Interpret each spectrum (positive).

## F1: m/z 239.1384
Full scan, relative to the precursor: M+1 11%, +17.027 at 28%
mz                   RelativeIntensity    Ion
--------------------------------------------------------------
239.1389             31                   C12H19N2O3+ (precursor)
221.1277             11                   C12H17N2O2+ (H2O lost)
212.1278             23                   C11H18NO3+ (HCN lost)
194.1185             5                    C11H16NO2+ (CH3NO lost)
193.1335             100                  C11H17N2O+ (CH2O2 lost)
176.1069             12                   C11H14NO+ (CH5NO2 lost)
166.1228             6                    C10H16NO+ (C2H3NO2 lost)
165.1384             14                   C10H17N2+ (C2H2O3 lost)
148.1125             5                    C10H14N+ (C2H5NO3 lost)
56.0503              6                    C3H6N+
What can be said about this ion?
Ion formula C12H19N2O3+; adduct and structure open. Class: Carboxylic acids and derivatives. It comes off at 820 s. CE 35.
Chance of each structure for C12H18N2O3 [M+H]+: O=C(O)C1C2CNCC(C2)C2CCCC(=O)N21: 0.04 | 2-amino-6-(2-formyl-5-methylpyrrol-1-yl)hexanoic acid, Cc1ccc(C=O)n1CCCCC(N)C(=O)O (in silico): 0.04 | O=C(O)C1CC2(CN1)CC1(CCCC1)NC2=O: 0.03 | other: 0.89

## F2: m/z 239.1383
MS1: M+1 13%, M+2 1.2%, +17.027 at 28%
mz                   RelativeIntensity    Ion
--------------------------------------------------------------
239.1388             32                   C12H19N2O3+ (precursor)
221.1281             10                   C12H17N2O2+ (H2O lost)
212.1279             21                   C11H18NO3+ (HCN lost)
194.1191             5
193.1333             100                  C11H17N2O+ (CH2O2 lost)
176.1069             12                   C11H14NO+ (CH5NO2 lost)
166.1223             8                    C10H16NO+ (C2H3NO2 lost)
165.1386             13                   C10H17N2+ (C2H2O3 lost)
164.1079             4                    C10H14NO+ (C2H5NO2 lost)
148.1131             5                    C10H14N+ (C2H5NO3 lost)
Best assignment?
Ion formula C12H19N2O3+; adduct and structure open. Class: Carboxylic acids and derivatives. It comes off at 796 s. CE 35.
Chance of each structure for C12H18N2O3 [M+H]+: O=C(O)C1C2CNCC(C2)C2CCCC(=O)N21: 0.04 | 2-amino-6-(2-formyl-5-methylpyrrol-1-yl)hexanoic acid, Cc1ccc(C=O)n1CCCCC(N)C(=O)O (in silico): 0.04 | O=C(O)C1CC2(CN1)CC1(CCCC1)NC2=O: 0.03 | other: 0.89

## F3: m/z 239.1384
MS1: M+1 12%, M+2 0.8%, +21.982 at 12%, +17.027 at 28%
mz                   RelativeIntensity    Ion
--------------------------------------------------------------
239.1386             35                   C12H19N2O3+ (precursor)
221.1283             12                   C12H17N2O2+ (H2O lost)
212.1278             22                   C11H18NO3+ (HCN lost)
194.1185             4                    C11H16NO2+ (CH3NO lost)
193.1333             100                  C11H17N2O+ (CH2O2 lost)
176.1066             9                    C11H14NO+ (CH5NO2 lost)
166.1230             6                    C10H16NO+ (C2H3NO2 lost)
165.1379             12                   C10H17N2+ (C2H2O3 lost)
164.1073             6                    C10H14NO+ (C2H5NO2 lost)
56.0502              4                    C3H6N+
Best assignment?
Ion formula C12H19N2O3+; adduct and structure open. Class: Carboxylic acids and derivatives. It comes off at 844 s. CE 35.
Chance of each structure for C12H18N2O3 [M+H]+: O=C(O)C1C2CNCC(C2)C2CCCC(=O)N21: 0.04 | 2-amino-6-(2-formyl-5-methylpyrrol-1-yl)hexanoic acid, Cc1ccc(C=O)n1CCCCC(N)C(=O)O (in silico): 0.04 | O=C(O)C1CC2(CN1)CC1(CCCC1)NC2=O: 0.03 | other: 0.89

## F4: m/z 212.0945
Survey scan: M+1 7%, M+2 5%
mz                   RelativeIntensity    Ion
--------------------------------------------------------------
212.0947             100                  C7H18NO4S+ (precursor)
168.0687             3                    C5H14NO3S+ (C2H4O lost)
123.0111             6                    C3H7O3S+ (C4H11NO lost)
90.0918              7                    C4H12NO+
72.0814              2                    C4H10N+
58.0659              1                    C3H8N+
Annotation?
Ion formula C7H18NO4S+; adduct and structure open. Class: Organic sulfonic acids and derivatives. It comes off at 837 s. CE 35.

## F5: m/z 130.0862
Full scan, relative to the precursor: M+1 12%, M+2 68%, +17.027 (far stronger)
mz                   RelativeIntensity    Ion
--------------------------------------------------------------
130.0864             76                   C6H12NO2+ (precursor)
112.0768             7
90.0578              5
84.0813              100                  C5H10N+ (CH2O2 lost)
84.0449              39                   C4H6NO+ (C2H6O lost)
71.0499              5                    C4H7O+ (C2H5NO lost)
70.0660              5                    C4H8N+ (C2H4O2 lost)
67.0552              5                    C5H7+ (CH5NO2 lost)
Annotation?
Ion formula C6H12NO2+; adduct and structure open. Class: Carboxylic acids and derivatives. It comes off at 775 s. CE 35.

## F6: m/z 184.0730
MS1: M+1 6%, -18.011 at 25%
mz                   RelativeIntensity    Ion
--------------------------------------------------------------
184.0734             100                  C5H15NO4P+ (precursor)
144.0733             4
125.0000             25                   C2H6O4P+ (C3H9N lost)
100.0214             3
86.0969              29                   C5H12N+ (H3PO4 lost)
69.0494              3
61.9237              4
60.0815              4                    C3H10N+ protonated trimethylamine
What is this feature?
C5H15NO4P, seen as [M]+; assigned to Phosphocholine, C[N+](C)(C)CCOP(=O)([O-])O. It comes off at 819 s. CE 35.
Chance of each structure for C5H14NO4P [M]+: Phosphocholine, C[N+](C)(C)CCOP(=O)([O-])O: 0.94 | other: 0.06

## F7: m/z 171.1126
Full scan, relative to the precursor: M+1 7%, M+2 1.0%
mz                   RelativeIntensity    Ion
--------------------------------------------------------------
171.1125             100                  C8H15N2O2+ (precursor)
154.0860             5                    C8H12NO2+ (NH3 lost)
142.0863             5                    C7H12NO2+ (CH3N lost)
126.0912             3                    C7H12NO+ (CH3NO lost)
125.1074             31                   C7H13N2+ (CH2O2 lost)
114.0918             3                    C6H12NO+ (C2H3NO lost)
108.0812             3                    C7H10N+ (CH5NO2 lost)
89.0713              14                   C3H9N2O+ (C5H6O lost)
83.0861              2                    C6H11+ (C2H4N2O2 lost)
72.0450              8                    C3H6NO+ (C5H9NO lost)
Identity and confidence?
Ion formula C8H15N2O2+; adduct and structure open. It comes off at 806 s. CE 35.
Chance of each structure for C8H14N2O2 [M+H]+: 1,5-diazecane-2,6-dione, O=C1CCCCNC(=O)CCN1: 0.10 | other: 0.90

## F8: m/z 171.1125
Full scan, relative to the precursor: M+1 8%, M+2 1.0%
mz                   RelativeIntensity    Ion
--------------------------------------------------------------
171.1125             100                  C8H15N2O2+ (precursor)
154.0859             7                    C8H12NO2+ (NH3 lost)
153.1020             2                    C8H13N2O+ (H2O lost)
142.0863             4                    C7H12NO2+ (CH3N lost)
126.0914             4                    C7H12NO+ (CH3NO lost)
125.1073             30                   C7H13N2+ (CH2O2 lost)
114.0917             4                    C6H12NO+ (C2H3NO lost)
89.0714              14                   C3H9N2O+ (C5H6O lost)
83.0860              3                    C6H11+ (C2H4N2O2 lost)
72.0450              7                    C3H6NO+ (C5H9NO lost)
Which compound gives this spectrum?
Ion formula C8H15N2O2+; adduct and structure open. It comes off at 854 s. CE 35.
Chance of each structure for C8H14N2O2 [M+H]+: 1,5-diazecane-2,6-dione, O=C1CCCCNC(=O)CCN1: 0.10 | other: 0.90

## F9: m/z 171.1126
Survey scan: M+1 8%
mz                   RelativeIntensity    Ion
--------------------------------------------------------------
171.1126             100                  C8H15N2O2+ (precursor)
154.0862             5                    C8H12NO2+ (NH3 lost)
153.1021             2                    C8H13N2O+ (H2O lost)
142.0861             3                    C7H12NO2+ (CH3N lost)
126.0913             4                    C7H12NO+ (CH3NO lost)
125.1073             31                   C7H13N2+ (CH2O2 lost)
114.0915             4                    C6H12NO+ (C2H3NO lost)
108.0809             2                    C7H10N+ (CH5NO2 lost)
89.0714              13                   C3H9N2O+ (C5H6O lost)
72.0450              7                    C3H6NO+ (C5H9NO lost)
Which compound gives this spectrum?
Ion formula C8H15N2O2+; adduct and structure open. It comes off at 782 s. CE 35.
Chance of each structure for C8H14N2O2 [M+H]+: 1,5-diazecane-2,6-dione, O=C1CCCCNC(=O)CCN1: 0.10 | other: 0.90

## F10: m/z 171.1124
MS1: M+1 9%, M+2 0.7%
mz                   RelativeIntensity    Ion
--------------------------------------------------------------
171.1125             100                  C8H15N2O2+ (precursor)
154.0860             6                    C8H12NO2+ (NH3 lost)
153.1020             3                    C8H13N2O+ (H2O lost)
142.0857             4                    C7H12NO2+ (CH3N lost)
126.0916             5                    C7H12NO+ (CH3NO lost)
125.1073             32                   C7H13N2+ (CH2O2 lost)
114.0916             5                    C6H12NO+ (C2H3NO lost)
89.0714              12                   C3H9N2O+ (C5H6O lost)
83.0860              2                    C6H11+ (C2H4N2O2 lost)
72.0450              8                    C3H6NO+ (C5H9NO lost)
What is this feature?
Ion formula C8H15N2O2+; adduct and structure open. It comes off at 830 s. CE 35.
Chance of each structure for C8H14N2O2 [M+H]+: 1,5-diazecane-2,6-dione, O=C1CCCCNC(=O)CCN1: 0.10 | other: 0.90

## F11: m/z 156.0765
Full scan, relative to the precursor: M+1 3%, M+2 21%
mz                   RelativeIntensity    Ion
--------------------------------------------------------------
156.0765             31                   C6H10N3O2+ (precursor)
115.9263             3
110.0715             100                  C5H8N3+ histidine immonium
97.0654              3
95.0612              9                    C5H7N2+ (CH3NO2 lost)
83.0608              4
Best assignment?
C6H9N3O2, seen as [M+H]+; assigned to histidine, NC(Cc1c[nH]cn1)C(=O)O. Class: Carboxylic acids and derivatives. It comes off at 798 s. CE 35.
Chance of each structure for C6H9N3O2 [M+H]+: histidine, NC(Cc1c[nH]cn1)C(=O)O: 0.95 | other: 0.05

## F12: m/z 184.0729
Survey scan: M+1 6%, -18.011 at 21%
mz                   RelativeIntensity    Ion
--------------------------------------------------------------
184.0732             100                  C5H15NO4P+ (precursor)
169.8490             3
147.8640             4
124.9999             29                   C2H6O4P+ (C3H9N lost)
121.0712             3
86.0969              34                   C5H12N+ (H3PO4 lost)
61.0357              3
60.0815              4                    C3H10N+ protonated trimethylamine
53.0603              3
Which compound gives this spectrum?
C5H15NO4P, seen as [M]+; assigned to Phosphocholine, C[N+](C)(C)CCOP(=O)([O-])O. It comes off at 795 s. CE 35.
Chance of each structure for C5H14NO4P [M]+: Phosphocholine, C[N+](C)(C)CCOP(=O)([O-])O: 0.93 | other: 0.07

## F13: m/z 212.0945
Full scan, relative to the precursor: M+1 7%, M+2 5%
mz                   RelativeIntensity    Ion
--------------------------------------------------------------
212.0947             100                  C7H18NO4S+ (precursor)
168.0686             3                    C5H14NO3S+ (C2H4O lost)
123.0111             5                    C3H7O3S+ (C4H11NO lost)
90.0917              7                    C4H12NO+
72.0814              2                    C4H10N+
58.0660              1                    C3H8N+
What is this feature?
Ion formula C7H18NO4S+; adduct and structure open. Class: Organic sulfonic acids and derivatives. It comes off at 813 s. CE 35.

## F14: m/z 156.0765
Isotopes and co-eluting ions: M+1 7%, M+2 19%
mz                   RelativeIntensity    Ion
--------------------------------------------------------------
156.0764             26                   C6H10N3O2+ (precursor)
110.0715             100                  C5H8N3+ histidine immonium
95.0608              7                    C5H7N2+ (CH3NO2 lost)
87.9070              3
83.0615              3
Best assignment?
C6H9N3O2, seen as [M+H]+; assigned to histidine, NC(Cc1c[nH]cn1)C(=O)O. Class: Carboxylic acids and derivatives. It comes off at 848 s. CE 35.
Chance of each structure for C6H9N3O2 [M+H]+: histidine, NC(Cc1c[nH]cn1)C(=O)O: 0.95 | other: 0.05

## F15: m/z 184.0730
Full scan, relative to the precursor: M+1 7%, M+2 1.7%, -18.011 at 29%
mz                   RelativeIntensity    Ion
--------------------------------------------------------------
184.0731             100                  C5H15NO4P+ (precursor)
153.1583             5
125.9668             5
125.0000             26                   C2H6O4P+ (C3H9N lost)
86.0969              37                   C5H12N+ (H3PO4 lost)
60.0814              6                    C3H10N+ protonated trimethylamine
57.0225              4
Identity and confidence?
C5H15NO4P, seen as [M]+; assigned to Phosphocholine, C[N+](C)(C)CCOP(=O)([O-])O. It comes off at 844 s. CE 35.
Chance of each structure for C5H14NO4P [M]+: Phosphocholine, C[N+](C)(C)CCOP(=O)([O-])O: 0.94 | other: 0.06

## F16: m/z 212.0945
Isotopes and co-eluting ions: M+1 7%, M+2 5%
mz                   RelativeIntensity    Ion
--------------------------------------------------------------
212.0948             100                  C7H18NO4S+ (precursor)
168.0687             3                    C5H14NO3S+ (C2H4O lost)
123.0110             5                    C3H7O3S+ (C4H11NO lost)
90.0918              7                    C4H12NO+
72.0814              2                    C4H10N+
58.0660              1                    C3H8N+
Annotation?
Ion formula C7H18NO4S+; adduct and structure open. Class: Organic sulfonic acids and derivatives. It comes off at 788 s. CE 35.

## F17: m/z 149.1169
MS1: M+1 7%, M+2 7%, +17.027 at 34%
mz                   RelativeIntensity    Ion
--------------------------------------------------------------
107.8808             6
73.0653              100                  C4H9O+ (C3H8O2 lost)
59.0501              18
Annotation?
Ion formula C7H17O3+; adduct and structure open. Class: Organooxygen compounds. It comes off at 844 s. CE 35.

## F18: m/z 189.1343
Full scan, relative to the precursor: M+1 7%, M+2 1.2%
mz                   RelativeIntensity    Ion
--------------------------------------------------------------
189.1345             100                  C7H17N4O2+ (precursor)
172.1080             30                   C7H14N3O2+ (NH3 lost)
144.1130             95                   C6H14N3O+ (CH3NO lost)
130.0862             36                   C6H12NO2+ (CH5N3 lost)
128.9537             4
126.1029             9                    C6H12N3+ (CH5NO2 lost)
106.9052             5
86.0973              5                    C5H12N+
84.0812              44                   C5H10N+
60.0564              4
Identity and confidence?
C7H16N4O2, seen as [M+H]+. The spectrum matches Homoarginine, N=C(N)NCCCCC(N)C(=O)O (MSI level 2). (Organic acids and derivatives > Carboxylic acids and derivatives). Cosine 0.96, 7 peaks. It comes off at 851 s. CE 35.

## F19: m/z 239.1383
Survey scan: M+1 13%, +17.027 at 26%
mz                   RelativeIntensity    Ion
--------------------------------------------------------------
239.1387             28                   C12H19N2O3+ (precursor)
221.1285             13                   C12H17N2O2+ (H2O lost)
212.1281             21                   C11H18NO3+ (HCN lost)
193.1334             100                  C11H17N2O+ (CH2O2 lost)
176.1070             13                   C11H14NO+ (CH5NO2 lost)
166.1230             6                    C10H16NO+ (C2H3NO2 lost)
165.1384             11                   C10H17N2+ (C2H2O3 lost)
164.1067             7                    C10H14NO+ (C2H5NO2 lost)
148.1120             4                    C10H14N+ (C2H5NO3 lost)
56.0503              4                    C3H6N+
What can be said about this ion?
Ion formula C12H19N2O3+; adduct and structure open. Class: Carboxylic acids and derivatives. It comes off at 772 s. CE 35.
Chance of each structure for C12H18N2O3 [M+H]+: O=C(O)C1C2CNCC(C2)C2CCCC(=O)N21: 0.04 | 2-amino-6-(2-formyl-5-methylpyrrol-1-yl)hexanoic acid, Cc1ccc(C=O)n1CCCCC(N)C(=O)O (in silico): 0.04 | O=C(O)C1CC2(CN1)CC1(CCCC1)NC2=O: 0.03 | other: 0.89

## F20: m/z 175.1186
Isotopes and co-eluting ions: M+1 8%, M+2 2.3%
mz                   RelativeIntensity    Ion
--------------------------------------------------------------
175.1189             100                  C6H15N4O2+ (precursor)
158.0922             30                   C6H12N3O2+ (NH3 lost)
157.1085             6                    C6H13N4O+ (H2O lost)
130.0974             31                   C5H12N3O+ (CH3NO lost)
130.0320             22
116.0707             81                   C5H10NO2+ (CH5N3 lost)
112.0869             9                    C5H10N3+ (CH5NO2 lost)
88.0220              21
70.0657              72                   C4H8N+
60.0563              41
What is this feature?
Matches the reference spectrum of Arginine. Formula C6H14N4O2, ion [M+H]+, structure N=C(N)NCCCC(N)C(=O)O. Belongs to Organic acids and derivatives > Carboxylic acids and derivatives. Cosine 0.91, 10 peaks. It comes off at 826 s. CE 35.

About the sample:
Organism: Mus musculus
MS platform: Thermo Q Exactive Orbitrap
Treatment: 13C-glucose infusion of dam for 3 hours
Health: normal pregnancy (euglycemic)
Time: embryonic day 15
Genotype: wild type dam
Material: fetal brain
Run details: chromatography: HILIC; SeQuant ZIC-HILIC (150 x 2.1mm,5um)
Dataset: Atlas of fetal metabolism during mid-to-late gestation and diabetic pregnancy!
